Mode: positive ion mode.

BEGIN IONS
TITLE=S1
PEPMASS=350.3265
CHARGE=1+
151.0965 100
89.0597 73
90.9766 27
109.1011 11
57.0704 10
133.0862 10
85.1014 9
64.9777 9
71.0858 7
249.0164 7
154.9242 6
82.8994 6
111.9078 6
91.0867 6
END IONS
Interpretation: Likely formula C19H40O4 ([M+NH4]+, ion C19H44NO4+). Class: Organooxygen compounds. Retention time: 6.3 min.
Structure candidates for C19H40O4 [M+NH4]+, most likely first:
- 2-[2-(2-tridecoxyethoxy)ethoxy]ethanol, CCCCCCCCCCCCCOCCOCCOCCO: 50%
- 2-[2-(2-tridecan-2-yloxyethoxy)ethoxy]ethanol, CCCCCCCCCCCC(C)OCCOCCOCCO: 9%
- other: 41%
Fragment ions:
- m/z 57.0704 C4H9+
- m/z 71.0858 C5H11+
- m/z 85.1014 C6H13+
- m/z 109.1011 C8H13+
- m/z 151.0965 C6H15O4+

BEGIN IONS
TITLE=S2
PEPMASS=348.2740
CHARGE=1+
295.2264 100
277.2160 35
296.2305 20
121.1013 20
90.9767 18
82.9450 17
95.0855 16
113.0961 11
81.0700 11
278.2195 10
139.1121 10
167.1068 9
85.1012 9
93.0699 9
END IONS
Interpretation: Likely formula C18H34O5 ([M+NH4]+, ion C18H38NO5+). Class: Fatty Acyls. Retention time: 4.1 min.
Fragment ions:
- m/z 81.0700 C6H9+
- m/z 85.1012 C6H13+
- m/z 93.0699 C7H9+
- m/z 95.0855 C7H11+
- m/z 113.0961 C7H13O+
- m/z 121.1013 C9H13+
- m/z 139.1121 C9H15O+
- m/z 167.1068 C10H15O2+
- m/z 277.2160 C18H29O2+ loss of H9NO3
- m/z 295.2264 C18H31O3+ loss of 2 H2O + NH3

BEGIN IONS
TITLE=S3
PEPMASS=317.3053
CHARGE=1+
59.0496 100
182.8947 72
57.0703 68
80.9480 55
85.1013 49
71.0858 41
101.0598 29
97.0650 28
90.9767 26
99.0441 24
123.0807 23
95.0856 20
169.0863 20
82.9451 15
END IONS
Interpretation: Likely formula C19H40O3 ([M+H]+, ion C19H41O3+). Retention time: 7.1 min.
Fragment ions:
- m/z 57.0703 C4H9+
- m/z 59.0496 C3H7O+
- m/z 71.0858 C5H11+
- m/z 85.1013 C6H13+
- m/z 95.0856 C7H11+
- m/z 97.0650 C6H9O+
- m/z 101.0598 C5H9O2+

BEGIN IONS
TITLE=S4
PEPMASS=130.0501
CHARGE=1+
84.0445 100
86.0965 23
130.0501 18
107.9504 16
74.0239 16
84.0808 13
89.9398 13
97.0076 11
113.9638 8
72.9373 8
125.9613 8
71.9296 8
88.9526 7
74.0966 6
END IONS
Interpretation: The ion is C5H8NO3+. Retention time: 9.4 min.
Fragment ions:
- m/z 74.0239 C2H4NO2+ loss of C3H4O
- m/z 84.0445 C4H6NO+ loss of CH2O2
- m/z 130.0501 C5H8NO3+ (precursor)

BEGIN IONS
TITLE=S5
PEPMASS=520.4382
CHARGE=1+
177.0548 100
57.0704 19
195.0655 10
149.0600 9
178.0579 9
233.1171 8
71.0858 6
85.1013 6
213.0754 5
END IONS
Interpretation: Likely formula C32H54O4 ([M+NH4]+, ion C32H58NO4+). Retention time: 7.7 min.
Fragment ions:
- m/z 57.0704 C4H9+
- m/z 71.0858 C5H11+
- m/z 85.1013 C6H13+
- m/z 149.0600 C9H9O2+
- m/z 177.0548 C10H9O3+
- m/z 195.0655 C10H11O4+
- m/z 233.1171 C14H17O3+

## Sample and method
Sample: blank or medium control
Repository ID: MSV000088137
